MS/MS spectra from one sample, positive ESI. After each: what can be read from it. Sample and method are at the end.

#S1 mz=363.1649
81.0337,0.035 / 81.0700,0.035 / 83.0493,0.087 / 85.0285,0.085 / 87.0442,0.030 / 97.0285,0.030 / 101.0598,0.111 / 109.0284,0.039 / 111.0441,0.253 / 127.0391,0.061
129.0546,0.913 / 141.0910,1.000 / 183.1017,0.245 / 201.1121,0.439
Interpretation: The ion is C16H27O9+. (p = 0.99). Observed at 319 s.
Annotated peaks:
  201.1121 = C10H17O4+
  183.1017 = C10H15O3+
  141.0910 = C8H13O2+
  129.0546 = C6H9O3+
  127.0391 = C6H7O3+
  111.0441 = C6H7O2+
  101.0598 = C5H9O2+
  85.0285 = C4H5O2+
  83.0493 = C5H7O+

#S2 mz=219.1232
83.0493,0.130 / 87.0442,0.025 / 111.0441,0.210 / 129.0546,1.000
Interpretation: Likely formula C10H18O5 ([M+H]+, ion C10H19O5+). (p = 0.96). Observed at 321 s.
Annotated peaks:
  129.0546 = C6H9O3+ (loss of C4H10O2)
  111.0441 = C6H7O2+
  83.0493 = C5H7O+
Possible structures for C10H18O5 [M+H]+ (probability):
  6-(2-hydroxybutoxy)-6-oxohexanoic acid, CCC(O)COC(=O)CCCCC(=O)O (24%)
  6-(3-hydroxybutoxy)-6-oxohexanoic acid, CC(O)CCOC(=O)CCCCC(=O)O (12%)
  6-(3-hydroxybutan-2-yloxy)-6-oxohexanoic acid, CC(O)C(C)OC(=O)CCCCC(=O)O (6%)
  other (58%)

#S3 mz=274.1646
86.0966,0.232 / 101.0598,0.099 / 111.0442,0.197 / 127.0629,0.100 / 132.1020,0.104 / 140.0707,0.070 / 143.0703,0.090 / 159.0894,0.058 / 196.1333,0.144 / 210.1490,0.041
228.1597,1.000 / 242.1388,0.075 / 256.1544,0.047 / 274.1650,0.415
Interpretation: Likely formula C13H23NO5 ([M+H]+, ion C13H24NO5+). (p = 0.99). Observed at 323 s.
Annotated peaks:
  274.1650 = C13H24NO5+ (precursor)
  256.1544 = C13H22NO4+ (loss of H2O)
  242.1388 = C12H20NO4+ (loss of CH4O)
  228.1597 = C12H22NO3+ (loss of CH2O2)
  210.1490 = C12H20NO2+ (loss of CH2O2 + H2O)
  196.1333 = C11H18NO2+ (loss of C2H6O3)
  143.0703 = C7H11O3+
  140.0707 = C7H10NO2+
  132.1020 = C6H14NO2+
  111.0442 = C6H7O2+
  101.0598 = C5H9O2+
  86.0966 = C5H12N+

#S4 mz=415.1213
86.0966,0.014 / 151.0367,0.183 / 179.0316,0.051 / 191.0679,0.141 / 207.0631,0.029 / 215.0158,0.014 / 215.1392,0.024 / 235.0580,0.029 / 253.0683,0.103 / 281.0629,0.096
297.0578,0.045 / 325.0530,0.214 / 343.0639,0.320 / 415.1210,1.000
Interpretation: Likely formula C16H24O11 ([M+Na]+, ion C16H24NaO11+). (p = 0.96). Observed at 325 s.
Annotated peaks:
  415.1210 = C16H24NaO11+ (precursor)
  343.0639 = C12H16NaO10+ (loss of C4H8O)
  325.0530 = C12H14NaO9+ (loss of C4H10O2)
  297.0578 = C11H14NaO8+
  281.0629 = C11H14NaO7+
  253.0683 = C10H14NaO6+
  235.0580 = C10H12NaO5+
  215.0158 = C6H8NaO7+
  207.0631 = C9H12NaO4+
  191.0679 = C9H12NaO3+
  179.0316 = C7H8NaO4+
  151.0367 = C6H8NaO3+

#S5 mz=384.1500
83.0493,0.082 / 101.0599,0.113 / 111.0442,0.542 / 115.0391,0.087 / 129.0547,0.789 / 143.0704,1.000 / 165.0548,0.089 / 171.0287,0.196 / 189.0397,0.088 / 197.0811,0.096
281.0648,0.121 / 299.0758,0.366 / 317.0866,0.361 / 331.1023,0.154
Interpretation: Likely formula C14H22O11 ([M+NH4]+, ion C14H26NO11+). (p = 0.97). Observed at 328 s.
Annotated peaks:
  331.1023 = C14H19O9+ (loss of 2 H2O + NH3)
  317.0866 = C13H17O9+ (loss of CH9NO2)
  299.0758 = C13H15O8+ (loss of CH11NO3)
  281.0648 = C13H13O7+
  197.0811 = C10H13O4+
  189.0397 = C7H9O6+
  171.0287 = C7H7O5+
  165.0548 = C9H9O3+
  143.0704 = C7H11O3+
  129.0547 = C6H9O3+
  115.0391 = C5H7O3+
  111.0442 = C6H7O2+
  101.0599 = C5H9O2+
  83.0493 = C5H7O+

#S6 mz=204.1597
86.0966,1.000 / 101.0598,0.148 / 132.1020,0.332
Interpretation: Likely formula C10H21NO3 ([M+H]+, ion C10H22NO3+). (p = 0.98). Observed at 335 s.
Annotated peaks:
  132.1020 = C6H14NO2+ (loss of C4H8O)
  101.0598 = C5H9O2+
  86.0966 = C5H12N+

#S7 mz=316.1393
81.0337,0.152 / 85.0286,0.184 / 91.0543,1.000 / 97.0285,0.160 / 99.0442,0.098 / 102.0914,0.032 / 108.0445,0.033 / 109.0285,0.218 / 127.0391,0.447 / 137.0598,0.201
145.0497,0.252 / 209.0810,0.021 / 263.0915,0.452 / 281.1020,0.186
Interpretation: The ion is C14H22NO7+. (p = 1.00). Observed at 336 s.
Annotated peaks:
  281.1020 = C14H17O6+ (loss of H2O + NH3)
  263.0915 = C14H15O5+ (loss of 2 H2O + NH3)
  145.0497 = C6H9O4+
  137.0598 = C8H9O2+
  127.0391 = C6H7O3+
  109.0285 = C6H5O2+
  99.0442 = C5H7O2+
  97.0285 = C5H5O2+
  91.0543 = C7H7+
  85.0286 = C4H5O2+
  81.0337 = C5H5O+

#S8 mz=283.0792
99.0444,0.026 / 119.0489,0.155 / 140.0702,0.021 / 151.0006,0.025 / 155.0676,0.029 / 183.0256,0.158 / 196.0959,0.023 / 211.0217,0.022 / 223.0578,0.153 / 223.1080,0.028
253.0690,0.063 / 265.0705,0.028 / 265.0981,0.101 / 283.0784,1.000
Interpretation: The ion is C11H16NaO7+. (p = 0.94). Observed at 341 s.
Annotated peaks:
  283.0784 = C11H16NaO7+ (precursor)
  253.0690 = C10H14NaO6+ (loss of CH2O)
  223.0578 = C9H12NaO5+ (loss of C2H4O2)
  211.0217 = C7H8NaO6+ (loss of C4H8O)
  183.0256 = C6H8NaO5+
  155.0676 = C6H12NaO3+
  151.0006 = C5H4NaO4+
  119.0489 = C8H7O+
  99.0444 = C5H7O2+

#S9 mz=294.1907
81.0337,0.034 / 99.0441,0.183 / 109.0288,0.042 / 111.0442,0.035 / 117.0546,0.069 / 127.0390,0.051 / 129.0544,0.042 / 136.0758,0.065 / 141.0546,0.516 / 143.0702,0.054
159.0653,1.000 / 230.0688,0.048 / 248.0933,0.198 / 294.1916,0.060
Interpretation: The ion is C13H28NO6+. (p = 0.93). Observed at 344 s.
Annotated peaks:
  294.1916 = C13H28NO6+ (precursor)
  159.0653 = C7H11O4+
  143.0702 = C7H11O3+
  141.0546 = C7H9O3+
  129.0544 = C6H9O3+
  127.0390 = C6H7O3+
  117.0546 = C5H9O3+
  109.0288 = C6H5O2+
  99.0441 = C5H7O2+

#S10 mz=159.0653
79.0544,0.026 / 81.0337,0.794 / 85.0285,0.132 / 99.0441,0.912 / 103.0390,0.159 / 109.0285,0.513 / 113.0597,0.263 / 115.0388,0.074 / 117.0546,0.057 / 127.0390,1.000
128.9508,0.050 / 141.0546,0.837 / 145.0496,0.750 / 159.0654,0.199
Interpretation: The ion is best explained as C7H11O4+. Possibly an in-source product of S9. Observed at 345 s.
Annotated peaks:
  159.0654 = C7H11O4+ (precursor)
  145.0496 = C6H9O4+ (loss of CH2)
  141.0546 = C7H9O3+ (loss of H2O)
  127.0390 = C6H7O3+ (loss of CH4O)
  117.0546 = C5H9O3+ (loss of C2H2O)
  115.0388 = C5H7O3+ (loss of C2H4O)
  113.0597 = C6H9O2+ (loss of CH2O2)
  109.0285 = C6H5O2+ (loss of CH6O2)
  103.0390 = C4H7O3+ (loss of C3H4O)
  99.0441 = C5H7O2+ (loss of C2H4O2)
  85.0285 = C4H5O2+ (loss of C3H6O2)
  81.0337 = C5H5O+ (loss of C2H6O3)

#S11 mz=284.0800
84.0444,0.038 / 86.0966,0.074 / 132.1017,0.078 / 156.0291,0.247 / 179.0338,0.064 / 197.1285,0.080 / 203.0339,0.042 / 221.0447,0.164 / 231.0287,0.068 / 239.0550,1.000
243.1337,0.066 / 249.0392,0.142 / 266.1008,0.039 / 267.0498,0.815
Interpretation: No confident match or formula. Observed at 346 s.

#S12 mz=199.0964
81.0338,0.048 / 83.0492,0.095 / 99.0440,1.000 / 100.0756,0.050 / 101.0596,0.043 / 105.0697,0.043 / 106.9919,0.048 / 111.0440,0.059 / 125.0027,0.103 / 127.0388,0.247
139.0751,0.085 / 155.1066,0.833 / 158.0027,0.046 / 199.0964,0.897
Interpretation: The ion is C10H15O4+. (p = 1.00). Observed at 348 s.
Annotated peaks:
  199.0964 = C10H15O4+ (precursor)
  155.1066 = C9H15O2+ (loss of CO2)
  139.0751 = C8H11O2+ (loss of C2H4O2)
  127.0388 = C6H7O3+ (loss of C4H8O)
  111.0440 = C6H7O2+ (loss of C4H8O2)
  105.0697 = C8H9+ (loss of C2H6O4)
  101.0596 = C5H9O2+ (loss of C5H6O2)
  99.0440 = C5H7O2+
  83.0492 = C5H7O+
  81.0338 = C5H5O+

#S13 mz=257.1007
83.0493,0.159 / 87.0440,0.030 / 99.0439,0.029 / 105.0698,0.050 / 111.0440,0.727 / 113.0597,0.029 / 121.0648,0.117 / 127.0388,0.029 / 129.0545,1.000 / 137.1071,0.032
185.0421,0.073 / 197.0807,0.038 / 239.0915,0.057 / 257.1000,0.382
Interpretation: The ion is C12H17O6+. (p = 0.99). Observed at 348 s.
Annotated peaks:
  257.1000 = C12H17O6+ (precursor)
  239.0915 = C12H15O5+ (loss of H2O)
  129.0545 = C6H9O3+
  121.0648 = C8H9O+
  111.0440 = C6H7O2+
  105.0698 = C8H9+
  83.0493 = C5H7O+

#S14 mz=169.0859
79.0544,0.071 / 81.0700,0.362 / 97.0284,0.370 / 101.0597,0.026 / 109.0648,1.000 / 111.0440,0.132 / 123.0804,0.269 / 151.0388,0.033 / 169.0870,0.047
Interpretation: Likely formula C9H12O3 ([M+H]+, ion C9H13O3+). (p = 0.80). Observed at 349 s.
Annotated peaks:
  169.0870 = C9H13O3+ (precursor)
  123.0804 = C8H11O+ (loss of CH2O2)
  111.0440 = C6H7O2+ (loss of C3H6O)
  109.0648 = C7H9O+ (loss of C2H4O2)
  97.0284 = C5H5O2+ (loss of C4H8O)
  81.0700 = C6H9+ (loss of C3H4O3)
  79.0544 = C6H7+ (loss of C3H6O3)
Possible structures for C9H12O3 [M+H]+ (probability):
  3-methyl-2-(3-oxobutyl)-2H-furan-5-one, CC(=O)CCC1OC(=O)C=C1C (27%)
  3,5-dimethyl-5-(2-oxopropyl)furan-2-one, CC(=O)CC1(C)C=C(C)C(=O)O1 (14%)
  CC(=O)CCC1=C(C)COC1=O (in silico) (5%)
  other (54%)

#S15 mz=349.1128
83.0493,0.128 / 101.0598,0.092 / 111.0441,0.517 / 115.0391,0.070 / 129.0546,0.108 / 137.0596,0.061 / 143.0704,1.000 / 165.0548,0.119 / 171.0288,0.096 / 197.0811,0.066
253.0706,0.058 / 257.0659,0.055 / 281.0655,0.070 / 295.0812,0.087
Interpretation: The ion is C14H21O10+. (p = 0.99). Observed at 351 s.
Annotated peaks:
  295.0812 = C14H15O7+ (loss of 3 H2O)
  281.0655 = C13H13O7+ (loss of CH8O3)
  257.0659 = C11H13O7+ (loss of C3H8O3)
  253.0706 = C12H13O6+ (loss of C2H8O4)
  197.0811 = C10H13O4+
  171.0288 = C7H7O5+
  165.0548 = C9H9O3+
  143.0704 = C7H11O3+
  137.0596 = C8H9O2+
  129.0546 = C6H9O3+
  115.0391 = C5H7O3+
  111.0441 = C6H7O2+
  101.0598 = C5H9O2+
  83.0493 = C5H7O+

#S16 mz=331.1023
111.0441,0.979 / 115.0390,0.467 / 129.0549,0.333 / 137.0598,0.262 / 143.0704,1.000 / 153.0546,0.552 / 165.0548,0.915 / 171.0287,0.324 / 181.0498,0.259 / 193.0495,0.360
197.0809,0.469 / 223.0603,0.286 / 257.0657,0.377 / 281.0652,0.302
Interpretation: The ion is C14H19O9+. (p = 1.00). Observed at 351 s.
Annotated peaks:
  281.0652 = C13H13O7+ (loss of CH6O2)
  257.0657 = C11H13O7+ (loss of C3H6O2)
  223.0603 = C11H11O5+
  197.0809 = C10H13O4+
  193.0495 = C10H9O4+
  181.0498 = C9H9O4+
  171.0287 = C7H7O5+
  165.0548 = C9H9O3+
  153.0546 = C8H9O3+
  143.0704 = C7H11O3+
  137.0598 = C8H9O2+
  129.0549 = C6H9O3+
  115.0390 = C5H7O3+
  111.0441 = C6H7O2+

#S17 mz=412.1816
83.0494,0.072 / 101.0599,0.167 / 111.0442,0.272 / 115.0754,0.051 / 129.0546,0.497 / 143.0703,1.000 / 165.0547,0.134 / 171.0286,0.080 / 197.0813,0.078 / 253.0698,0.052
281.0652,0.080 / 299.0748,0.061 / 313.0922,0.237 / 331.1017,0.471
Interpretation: Likely formula C16H26O11 ([M+NH4]+, ion C16H30NO11+). (p = 0.93). Observed at 353 s.
Annotated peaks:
  331.1017 = C14H19O9+ (loss of C2H11NO2)
  313.0922 = C14H17O8+ (loss of C2H13NO3)
  299.0748 = C13H15O8+
  281.0652 = C13H13O7+
  197.0813 = C10H13O4+
  171.0286 = C7H7O5+
  165.0547 = C9H9O3+
  143.0703 = C7H11O3+
  129.0546 = C6H9O3+
  115.0754 = C6H11O2+
  111.0442 = C6H7O2+
  101.0599 = C5H9O2+
  83.0494 = C5H7O+

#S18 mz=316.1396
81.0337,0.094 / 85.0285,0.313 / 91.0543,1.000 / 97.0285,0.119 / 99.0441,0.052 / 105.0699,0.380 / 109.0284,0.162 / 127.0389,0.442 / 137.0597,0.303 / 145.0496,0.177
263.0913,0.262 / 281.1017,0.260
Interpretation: The ion is C14H22NO7+. (p = 1.00). Observed at 357 s.
Annotated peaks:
  281.1017 = C14H17O6+ (loss of H2O + NH3)
  263.0913 = C14H15O5+ (loss of 2 H2O + NH3)
  145.0496 = C6H9O4+
  137.0597 = C8H9O2+
  127.0389 = C6H7O3+
  109.0284 = C6H5O2+
  105.0699 = C8H9+
  99.0441 = C5H7O2+
  97.0285 = C5H5O2+
  91.0543 = C7H7+
  85.0285 = C4H5O2+
  81.0337 = C5H5O+

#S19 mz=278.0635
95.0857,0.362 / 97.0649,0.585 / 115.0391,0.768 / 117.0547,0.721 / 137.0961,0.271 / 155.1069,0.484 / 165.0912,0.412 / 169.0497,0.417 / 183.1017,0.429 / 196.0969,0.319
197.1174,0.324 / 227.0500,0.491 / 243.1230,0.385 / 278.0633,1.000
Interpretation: The ion is C11H13NNaO6+. Another ion of the same compound would help confirm this. (p = 0.90). Observed at 357 s.
Annotated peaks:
  278.0633 = C11H13NNaO6+ (precursor)
  169.0497 = C8H9O4+
  165.0912 = C10H13O2+
  137.0961 = C9H13O+
  117.0547 = C5H9O3+
  115.0391 = C5H7O3+
  97.0649 = C6H9O+
  95.0857 = C7H11+

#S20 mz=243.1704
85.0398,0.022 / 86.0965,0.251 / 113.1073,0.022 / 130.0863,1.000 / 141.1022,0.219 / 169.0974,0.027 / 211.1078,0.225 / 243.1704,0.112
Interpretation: The ion is C12H23N2O3+. Likely class: Carboxylic acids and derivatives. (p = 0.96). Observed at 360 s.
Annotated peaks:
  243.1704 = C12H23N2O3+ (precursor)
  141.1022 = C7H13N2O+
  130.0863 = C6H12NO2+
  86.0965 = C5H12N+

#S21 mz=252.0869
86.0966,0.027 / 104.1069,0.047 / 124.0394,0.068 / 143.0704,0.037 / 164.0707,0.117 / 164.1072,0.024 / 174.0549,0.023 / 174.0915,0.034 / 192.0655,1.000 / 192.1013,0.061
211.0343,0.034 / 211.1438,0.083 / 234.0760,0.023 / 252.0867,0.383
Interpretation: The ion is C12H14NO5+. (p = 0.99). Observed at 362 s.
Annotated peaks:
  252.0867 = C12H14NO5+ (precursor)
  192.0655 = C10H10NO3+ (loss of C2H4O2)
  164.0707 = C9H10NO2+ (loss of C3H4O3)
  124.0394 = C6H6NO2+

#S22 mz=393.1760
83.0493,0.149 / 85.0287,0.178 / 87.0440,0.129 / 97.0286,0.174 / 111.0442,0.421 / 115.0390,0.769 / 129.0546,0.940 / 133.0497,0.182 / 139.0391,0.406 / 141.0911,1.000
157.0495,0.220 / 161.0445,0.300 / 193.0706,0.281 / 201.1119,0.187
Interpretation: Tentative composition C17H29O10+. (p = 0.51). Observed at 363 s.
Annotated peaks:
  201.1119 = C10H17O4+
  193.0706 = C7H13O6+
  161.0445 = C6H9O5+
  157.0495 = C7H9O4+
  141.0911 = C8H13O2+
  139.0391 = C7H7O3+
  133.0497 = C5H9O4+
  129.0546 = C6H9O3+
  115.0390 = C5H7O3+
  111.0442 = C6H7O2+
  97.0286 = C5H5O2+
  87.0440 = C4H7O2+
  85.0287 = C4H5O2+
  83.0493 = C5H7O+

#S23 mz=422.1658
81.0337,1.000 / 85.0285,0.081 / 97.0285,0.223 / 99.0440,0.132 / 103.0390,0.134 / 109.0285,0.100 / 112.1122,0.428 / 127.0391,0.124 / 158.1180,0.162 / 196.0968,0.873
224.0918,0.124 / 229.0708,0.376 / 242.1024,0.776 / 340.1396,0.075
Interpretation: The ion is C17H28NO11+. (p = 0.93). Observed at 363 s.
Annotated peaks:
  340.1396 = C16H22NO7+ (loss of CH6O4)
  242.1024 = C11H16NO5+
  229.0708 = C10H13O6+
  224.0918 = C11H14NO4+
  196.0968 = C10H14NO3+
  158.1180 = C8H16NO2+
  127.0391 = C6H7O3+
  112.1122 = C7H14N+
  109.0285 = C6H5O2+
  103.0390 = C4H7O3+
  99.0440 = C5H7O2+
  97.0285 = C5H5O2+
  85.0285 = C4H5O2+
  81.0337 = C5H5O+

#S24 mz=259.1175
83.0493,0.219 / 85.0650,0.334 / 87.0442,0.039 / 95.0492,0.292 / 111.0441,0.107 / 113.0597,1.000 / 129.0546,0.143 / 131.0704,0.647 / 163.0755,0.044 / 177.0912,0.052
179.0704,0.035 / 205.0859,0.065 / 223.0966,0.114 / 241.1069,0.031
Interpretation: The ion is C12H19O6+. (p = 1.00). Observed at 364 s.
Annotated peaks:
  223.0966 = C12H15O4+ (loss of 2 H2O)
  205.0859 = C12H13O3+ (loss of 3 H2O)
  177.0912 = C11H13O2+ (loss of CH6O4)
  163.0755 = C10H11O2+ (loss of C2H8O4)
  131.0704 = C6H11O3+
  129.0546 = C6H9O3+
  113.0597 = C6H9O2+
  111.0441 = C6H7O2+
  95.0492 = C6H7O+
  85.0650 = C5H9O+
  83.0493 = C5H7O+

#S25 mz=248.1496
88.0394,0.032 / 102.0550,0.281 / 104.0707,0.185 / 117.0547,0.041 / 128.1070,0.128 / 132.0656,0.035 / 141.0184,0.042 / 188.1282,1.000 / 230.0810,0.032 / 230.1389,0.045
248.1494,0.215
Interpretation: Likely formula C11H21NO5 ([M+H]+, ion C11H22NO5+). (p = 0.95). Observed at 364 s.
Annotated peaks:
  248.1494 = C11H22NO5+ (precursor)
  230.1389 = C11H20NO4+ (loss of H2O)
  188.1282 = C9H18NO3+ (loss of C2H4O2)
  128.1070 = C7H14NO+
  117.0547 = C5H9O3+
  104.0707 = C4H10NO2+
  102.0550 = C4H8NO2+

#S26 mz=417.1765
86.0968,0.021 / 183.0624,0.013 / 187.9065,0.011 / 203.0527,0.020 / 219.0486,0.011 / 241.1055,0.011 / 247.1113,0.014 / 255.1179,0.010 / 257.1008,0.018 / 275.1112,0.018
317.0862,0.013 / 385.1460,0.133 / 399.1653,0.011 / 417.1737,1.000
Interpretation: Unassigned. Observed at 364 s.

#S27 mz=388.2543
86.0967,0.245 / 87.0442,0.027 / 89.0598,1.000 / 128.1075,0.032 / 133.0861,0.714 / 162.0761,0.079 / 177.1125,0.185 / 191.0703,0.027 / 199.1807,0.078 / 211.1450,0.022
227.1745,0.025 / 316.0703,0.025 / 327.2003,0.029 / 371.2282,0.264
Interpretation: The ion is C16H38NO9+. (p = 0.99). Observed at 365 s.
Annotated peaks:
  371.2282 = C16H35O9+ (loss of NH3)
  177.1125 = C8H17O4+
  162.0761 = C6H12NO4+
  133.0861 = C6H13O3+
  89.0598 = C4H9O2+

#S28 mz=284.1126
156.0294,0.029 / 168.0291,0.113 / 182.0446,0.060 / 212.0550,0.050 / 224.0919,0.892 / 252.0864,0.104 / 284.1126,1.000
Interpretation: Likely formula C13H17NO6 ([M+H]+, ion C13H18NO6+). (p = 0.73). Observed at 368 s.
Annotated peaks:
  284.1126 = C13H18NO6+ (precursor)
  252.0864 = C12H14NO5+ (loss of CH4O)
  224.0919 = C11H14NO4+ (loss of C2H4O2)
  212.0550 = C9H10NO5+ (loss of C4H8O)
  182.0446 = C8H8NO4+
  168.0291 = C7H6NO4+
Possible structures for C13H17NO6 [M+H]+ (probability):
  COC(=O)C(CC(C)C)NC(=O)c1cc(=O)c(O)co1 (in silico) (12%)
  other (88%)

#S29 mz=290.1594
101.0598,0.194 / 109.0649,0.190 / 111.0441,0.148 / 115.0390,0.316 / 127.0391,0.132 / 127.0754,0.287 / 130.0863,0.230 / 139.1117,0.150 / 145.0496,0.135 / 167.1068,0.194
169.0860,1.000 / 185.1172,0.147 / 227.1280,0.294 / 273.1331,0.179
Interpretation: Tentative composition C13H24NO6+. (p = 0.84). Observed at 368 s.
Annotated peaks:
  273.1331 = C13H21O6+ (loss of NH3)
  227.1280 = C12H19O4+ (loss of CH5NO2)
  185.1172 = C10H17O3+
  169.0860 = C9H13O3+
  167.1068 = C10H15O2+
  145.0496 = C6H9O4+
  139.1117 = C9H15O+
  130.0863 = C6H12NO2+
  127.0754 = C7H11O2+
  127.0391 = C6H7O3+
  115.0390 = C5H7O3+
  111.0441 = C6H7O2+
  109.0649 = C7H9O+
  101.0598 = C5H9O2+

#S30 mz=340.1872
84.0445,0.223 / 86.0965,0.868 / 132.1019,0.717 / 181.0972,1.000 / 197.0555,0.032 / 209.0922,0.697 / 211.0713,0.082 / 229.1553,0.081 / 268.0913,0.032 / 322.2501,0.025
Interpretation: Likely formula C16H25N3O5 ([M+H]+, ion C16H26N3O5+). (p = 0.74). Observed at 369 s.
Annotated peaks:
  229.1553 = C11H21N2O3+
  211.0713 = C9H11N2O4+
  209.0922 = C10H13N2O3+
  181.0972 = C9H13N2O2+
  132.1019 = C6H14NO2+
  86.0965 = C5H12N+
  84.0445 = C4H6NO+
Possible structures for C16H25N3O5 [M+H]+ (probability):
  CC(C)CC(NC(=O)C1CCCN1C(=O)C1CCC(=O)N1)C(=O)O (in silico) (8%)
  CCC(C)C(NC(=O)C1CCCN1C(=O)C1CCC(=O)N1)C(=O)O (in silico) (6%)
  other (86%)

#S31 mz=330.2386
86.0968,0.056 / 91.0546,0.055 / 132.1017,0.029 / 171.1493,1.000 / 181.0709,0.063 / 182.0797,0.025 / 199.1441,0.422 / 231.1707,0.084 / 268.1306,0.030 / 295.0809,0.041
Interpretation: Likely formula C16H31N3O4 ([M+H]+, ion C16H32N3O4+). (p = 0.98). Observed at 369 s.
Annotated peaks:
  231.1707 = C11H23N2O3+ (loss of C5H9NO)
  199.1441 = C10H19N2O2+
  171.1493 = C9H19N2O+
  91.0546 = C7H7+
  86.0968 = C5H12N+
Possible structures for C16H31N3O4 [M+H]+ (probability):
  Val-Val-Ile, CCC(C)C(NC(=O)C(NC(=O)C(N)C(C)C)C(C)C)C(=O)O (25%)
  Val-Val-Leu, CC(C)CC(NC(=O)C(NC(=O)C(N)C(C)C)C(C)C)C(=O)O (16%)
  other (59%)

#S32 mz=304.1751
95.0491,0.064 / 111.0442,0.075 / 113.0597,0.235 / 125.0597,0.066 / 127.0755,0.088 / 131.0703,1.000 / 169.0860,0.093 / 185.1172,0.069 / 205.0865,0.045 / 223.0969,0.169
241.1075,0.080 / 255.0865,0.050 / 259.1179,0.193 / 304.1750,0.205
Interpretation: Tentative composition C14H26NO6+. (p = 0.83). Observed at 369 s.
Annotated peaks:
  304.1750 = C14H26NO6+ (precursor)
  259.1179 = C12H19O6+ (loss of C2H7N)
  241.1075 = C12H17O5+ (loss of C2H9NO)
  223.0969 = C12H15O4+ (loss of C2H11NO2)
  205.0865 = C12H13O3+ (loss of C2H13NO3)
  185.1172 = C10H17O3+
  169.0860 = C9H13O3+
  131.0703 = C6H11O3+
  127.0755 = C7H11O2+
  125.0597 = C7H9O2+
  113.0597 = C6H9O2+
  111.0442 = C6H7O2+
  95.0491 = C6H7O+

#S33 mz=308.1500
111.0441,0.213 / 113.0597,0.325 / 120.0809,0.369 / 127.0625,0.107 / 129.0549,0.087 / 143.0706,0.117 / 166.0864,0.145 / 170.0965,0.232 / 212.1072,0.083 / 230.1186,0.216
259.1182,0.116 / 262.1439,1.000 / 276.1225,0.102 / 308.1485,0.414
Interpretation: Likely formula C16H21NO5 ([M+H]+, ion C16H22NO5+). (p = 0.76). Observed at 370 s.
Annotated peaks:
  308.1485 = C16H22NO5+ (precursor)
  276.1225 = C15H18NO4+ (loss of CH4O)
  262.1439 = C15H20NO3+ (loss of CH2O2)
  230.1186 = C14H16NO2+ (loss of C2H6O3)
  212.1072 = C14H14NO+ (loss of C2H8O4)
  170.0965 = C12H12N+
  166.0864 = C9H12NO2+
  143.0706 = C7H11O3+
  129.0549 = C6H9O3+
  120.0809 = C8H10N+
  113.0597 = C6H9O2+
  111.0441 = C6H7O2+

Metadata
Organism: Serratia plymuthica
Acquired on: Q-Exactive
Preparation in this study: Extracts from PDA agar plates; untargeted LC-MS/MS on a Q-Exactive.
Medium: PDA agar
Treatment: monoculture
Study: Fusarium - Serratia Interaction
MassIVE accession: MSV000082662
